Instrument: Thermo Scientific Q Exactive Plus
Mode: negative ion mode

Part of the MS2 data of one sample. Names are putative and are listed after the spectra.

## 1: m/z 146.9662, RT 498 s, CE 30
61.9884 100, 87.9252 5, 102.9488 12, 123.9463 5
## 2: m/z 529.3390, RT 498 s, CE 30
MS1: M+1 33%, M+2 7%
447.3115 5 C27H43O5- (loss of CH6O4), 465.3229 5 C27H45O6- (loss of CH2O2 + H2O), 483.2614 5, 483.3327 100 C27H47O7- (loss of CH2O2), 484.3365 10, 529.3407 15 C28H49O9- precursor
## 3: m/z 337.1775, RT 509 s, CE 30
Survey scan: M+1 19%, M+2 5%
67.9888 19, 136.0766 96 C8H10NO-, 188.1077 8 C12H14NO- (loss of C5H11NO4), 261.1609 100 C15H21N2O2- (loss of C2H4O3), 262.1646 5, 305.1516 12 C16H21N2O4- (loss of CH4O)
## 4: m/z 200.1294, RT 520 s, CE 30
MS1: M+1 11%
68.0052 13, 130.0873 100 C6H12NO2- (loss of C4H6O), 156.1398 8 C9H18NO- (loss of CO2), 200.1292 48 C10H18NO3- precursor
## 5: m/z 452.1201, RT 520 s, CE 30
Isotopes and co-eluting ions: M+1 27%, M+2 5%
59.0139 9 C2H3O2-, 61.9884 100, 150.0680 8, 151.0268 7, 164.0481 5, 259.0982 6 C15H15O4- (loss of C5H7NO7), 271.0977 40 C16H15O4- (loss of C4H7NO7), 285.1157 8, 313.1089 16 C18H17O5- (loss of C2H5NO6), 345.1349 31 C19H21O6- (loss of CHNO5), 389.1245 64, 389.1704 6, 390.1284 9
## 6: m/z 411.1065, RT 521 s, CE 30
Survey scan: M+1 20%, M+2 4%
61.9883 7, 123.0448 4 C7H7O2-, 175.0429 4, 215.0325 11 C10H8NaO4- (loss of C10H12O4), 216.0394 4, 242.0193 5, 257.0432 99 C12H10NaO5- (loss of C8H10O3), 262.0452 7, 285.1128 8 C17H17O4- (loss of C3H3NaO4), 293.0797 8 C16H14NaO4- (loss of C4H6O4), 307.0969 5 C19H15O4- (loss of CH5NaO4), 352.0932 24 C18H17NaO6-•, 367.1163 11 C19H20NaO6- (loss of CO2), 378.0734 4, 393.0955 96 C20H18NaO7- (loss of H2O), 394.0995 6, 411.1058 100 C20H20NaO8- precursor
## 7: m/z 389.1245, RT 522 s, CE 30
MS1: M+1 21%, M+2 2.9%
59.0139 26 C2H3O2-, 121.0294 10 C7H5O2-, 122.0375 5, 123.0453 5 C7H7O2-, 135.0451 7 C8H7O2-, 149.0607 7 C9H9O2-, 150.0687 12 C9H10O2-•, 152.0480 4, 164.0480 9, 208.0740 5, 256.0737 5, 259.0976 14 C15H15O4- (loss of C5H6O4), 271.0976 98 C16H15O4- (loss of C4H6O4), 272.1010 5, 285.1133 27 C17H17O4- (loss of C3H4O4), 286.1198 5, 313.1083 43 C18H17O5- (loss of C2H4O3), 329.1034 9 C18H17O6- (loss of C2H4O2), 345.1344 100 C19H21O6- (loss of CO2), 346.1381 6, 389.1244 83 C20H21O8- precursor
## 8: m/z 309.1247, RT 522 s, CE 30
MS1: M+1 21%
72.0091 5 C2H2NO2-, 74.0248 26 C2H4NO2-, 93.0345 7 C6H5O-, 171.0925 4 C11H11N2- (loss of C7H6O3), 222.0926 54 C15H12NO- (loss of C3H5NO2), 223.0967 3, 232.0764 4 C16H10NO- (loss of C2H7NO2), 234.0925 17 C16H12NO- (loss of C2H5NO2), 248.1080 6 C17H14NO- (loss of CH3NO2), 265.1346 12 C17H17N2O- (loss of CO2), 291.1138 4 C18H15N2O2- (loss of H2O), 309.1249 100 C18H17N2O3- precursor
## 9: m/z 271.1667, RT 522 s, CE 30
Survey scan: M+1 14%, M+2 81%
121.0292 5 C7H5O2- (loss of C6H18N2O2), 130.0873 86 C6H12NO2- (loss of C7H11NO2), 140.0718 10 C7H10NO2- (loss of C6H13NO2), 155.1079 5 C9H15O2- (loss of C4H8N2O2), 185.1658 63 C10H21N2O- (loss of C3H2O3), 227.1770 7 C12H23N2O2- (loss of CO2), 229.1565 7 C11H21N2O3- (loss of C2H2O), 271.1666 100 C13H23N2O4- precursor
## 10: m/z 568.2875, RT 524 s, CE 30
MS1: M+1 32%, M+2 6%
61.9882 3, 119.0501 4 C8H7O-, 130.0872 60 C6H12NO2-, 140.0713 3 C7H10NO2-, 199.1814 15 C11H23N2O-, 241.1929 4 C13H25N2O2-, 243.1721 8 C12H23N2O3-, 258.1137 7 C15H16NO3-, 317.1501 3 C17H21N2O4-, 324.1923 5 C16H26N3O4-, 391.2238 4 C21H31N2O5- (loss of C6H11NO5), 406.2347 9 C21H32N3O5- (loss of C6H10O5), 418.2342 4 C22H32N3O5- (loss of C5H10O5), 448.2456 40 C23H34N3O6- (loss of C4H8O4), 449.2483 3, 478.2556 11 C24H36N3O7- (loss of C3H6O3), 568.2874 100 C27H42N3O10- precursor
## 11: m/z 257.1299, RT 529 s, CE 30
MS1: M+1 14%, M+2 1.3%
95.0500 2 C6H7O- (loss of C9H10N2O), 97.0169 6 C4H3NO2-•, 124.0766 54 C7H10NO- (loss of C8H7NO), 134.0974 9 C9H12N- (loss of C6H5NO2), 136.0765 3 C8H10NO- (loss of C7H7NO), 161.0720 3 C9H9N2O- (loss of C6H8O), 214.1231 3 C14H16NO- (loss of HNCO), 228.0906 10 C13H12N2O2-•, 242.1062 12 C14H14N2O2-•, 257.1293 100 C15H17N2O2- precursor
## 12: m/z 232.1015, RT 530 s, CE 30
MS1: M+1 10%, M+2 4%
99.9256 37, 115.9208 26, 116.9284 17, 126.0925 11 C7H12NO- (loss of C3H6O2S), 140.1079 16 C8H14NO- (loss of C2H4O2S), 143.9525 12, 148.0438 100 C5H10NO2S- (loss of C5H8O), 157.9319 7, 175.9415 36, 184.0977 63 C9H14NO3- (loss of CH4S), 186.9350 10, 187.9414 23, 218.9236 7, 232.1010 83 C10H18NO3S- precursor
## 13: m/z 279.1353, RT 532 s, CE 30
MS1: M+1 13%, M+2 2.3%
94.0298 100 C5H4NO- (loss of C9H15NO3), 209.0610 7, 235.1454 5 C13H19N2O2- (loss of CO2)
## 14: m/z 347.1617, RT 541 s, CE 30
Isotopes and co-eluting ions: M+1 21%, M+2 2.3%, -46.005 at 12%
59.0138 5 C2H3O2-, 124.0767 24 C7H10NO-, 134.0974 100 C9H12N-, 166.0870 10 C9H12NO2- (loss of C9H11NO3), 178.0872 37 C10H12NO2- (loss of C8H11NO3), 303.1713 16 C17H23N2O3- (loss of CO2), 347.1606 31 C18H23N2O5- precursor
## 15: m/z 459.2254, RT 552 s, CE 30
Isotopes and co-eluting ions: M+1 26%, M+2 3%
51.0269 5, 59.0138 4 C2H3O2-, 67.9861 15, 96.9602 3, 109.0405 6 C5H5N2O-, 111.0564 11 C5H7N2O-, 113.9879 3, 120.0124 11, 123.0565 18 C6H7N2O-, 124.0767 7 C7H10NO-, 124.9013 2, 128.0349 4 C5H6NO3-, 134.0972 9 C9H12N-, 155.0461 20 C6H7N2O3-, 167.0451 3 C7H7N2O3-, 169.1053 4, 230.1299 3 C13H16N3O-, 232.8625 3, 250.1128 3, 259.1826 13, 273.1539 3, 291.1722 12 C16H23N2O3- (loss of C7H8N2O3), 316.1598 4, 387.2060 3 C22H29NO5-•, 397.2240 3 C22H29N4O3- (loss of CH2O3), 415.2351 5 C22H31N4O4- (loss of CO2), 441.2114 13, 459.2253 100 C23H31N4O6- precursor
## 16: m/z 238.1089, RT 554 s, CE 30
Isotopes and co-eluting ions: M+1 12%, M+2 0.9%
94.0298 100 C5H4NO- (loss of C7H12O3), 124.0406 5 C6H6NO2- (loss of C6H10O2), 164.1079 27 C10H14NO- (loss of C2H2O3), 208.0985 14 C11H14NO3- (loss of CH2O), 238.1089 9 C12H16NO4- precursor
## 17: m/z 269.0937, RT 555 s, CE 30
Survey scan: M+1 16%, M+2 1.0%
52.0259 4, 55.9703 3, 156.0820 32 C11H10N- (loss of C4H3NO3), 166.0660 5 C12H8N- (loss of C3H5NO3), 183.0928 13 C12H11N2- (loss of C3H2O3), 188.1169 4, 225.1032 29 C14H13N2O- (loss of CO2), 269.0933 100 C15H13N2O3- precursor
## 18: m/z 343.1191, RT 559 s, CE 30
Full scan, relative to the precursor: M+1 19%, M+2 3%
59.0139 6 C2H3O2-, 121.0296 10 C7H5O2-, 123.0453 4 C7H7O2-, 147.0451 2 C9H7O2- (loss of C10H12O4), 150.0320 3, 162.0691 2, 241.0511 3 C14H9O4- (loss of C5H10O2), 255.0663 6 C15H11O4- (loss of C4H8O2), 256.0741 3, 268.0738 6 C16H12O4-•, 269.0819 26 C16H13O4- (loss of C3H6O2), 270.0865 3, 283.0976 38 C17H15O4- (loss of C2H4O2), 284.1043 9 C17H16O4-•, 298.0851 2, 299.1292 4 C18H19O4- (loss of CO2), 311.0926 16 C18H15O5- (loss of CH4O), 328.0956 9 C18H16O6-•, 343.1190 100 C19H19O6- precursor

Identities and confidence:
1 (146.9662): Unknown.
2 (529.3390): The ion is C28H49O9-. Class: Steroids and steroid derivatives. (p = 1.00)
3 (337.1775): Ion C17H25N2O5-; neutral C17H26N2O5, RDBE 6; structure open.
4 (200.1294): Likely formula C10H19NO3 ([M-H]-, ion C10H18NO3-). Class: Carboxylic acids and derivatives.
Chance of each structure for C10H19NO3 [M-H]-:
- 0.18 C4:0 N-Acyl Leucine, CCCC(=O)NC(CC(C)C)C(=O)O
- 0.03 N-butyryl-isoleucine, CCCC(=O)NC(C(=O)O)C(C)CC
- 0.79 something else
5 (452.1201): The ion is best explained as C20H22NO11-.
6 (411.1065): Likely formula C20H22O8 ([M+Na-2H]-, ion C20H20NaO8-). Another ion of the same compound would help confirm this. (p = 0.92)
7 (389.1245): The ion is C20H21O8-. (p = 1.00) Possibly an in-source product of 5.
8 (309.1247): The ion is C18H17N2O3-. (p = 1.00)
9 (271.1667): Likely formula C13H24N2O4 ([M-H]-, ion C13H23N2O4-). (p = 0.99)
10 (568.2875): Likely formula C27H43N3O10 ([M-H]-, ion C27H42N3O10-).
11 (257.1299): Tentative composition C15H17N2O2-. (p = 0.83)
12 (232.1015): Likely formula C10H19NO3S ([M-H]-, ion C10H18NO3S-). Class: Carboxylic acids and derivatives. (p = 0.99).
Chance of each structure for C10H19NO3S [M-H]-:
- 0.11 Met-C5:0, CCCCC(=O)NC(CCSC)C(=O)O (in silico)
- 0.07 2-(3-methylbutanoylamino)-4-methylsulfanylbutanoic acid, CSCCC(NC(=O)CC(C)C)C(=O)O (in silico)
- 0.82 something else
13 (279.1353): Tentative composition C14H19N2O4-. (p = 0.53)
14 (347.1617): Level 4: C18H23N2O5-.
15 (459.2254): Likely formula C23H32N4O6 ([M-H]-, ion C23H31N4O6-).
16 (238.1089): Likely formula C12H17NO4 ([M-H]-, ion C12H16NO4-). (p = 0.99).
Chance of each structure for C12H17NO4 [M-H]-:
- 0.17 1-(5-carboxypentyl)pyrraline, O=Cc1ccc(CO)n1CCCCCC(=O)O
- 0.06 2-[2-formyl-5-(hydroxymethyl)pyrrol-1-yl]hexanoic acid, CCCCC(C(=O)O)n1c(C=O)ccc1CO
- 0.05 CC(C)CC(C(=O)O)n1c(C=O)ccc1CO (in silico)
- 0.72 something else
17 (269.0937): Likely formula C15H14N2O3 ([M-H]-, ion C15H13N2O3-). (p = 0.80).
Chance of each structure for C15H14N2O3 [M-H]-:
- 0.06 2-(carbamoylamino)-2,2-diphenylacetic acid, NC(=O)NC(C(=O)O)(c1ccccc1)c1ccccc1
- 0.04 CC(=O)c1cnc(Cc2ccc(C)cc2)nc1C(=O)O
- 0.03 CC(=O)N1CCc2cc3nc(C(=O)O)cc(C)c3cc21 (in silico)
- 0.87 something else
18 (343.1191): The ion is C19H19O6-. (p = 1.00)
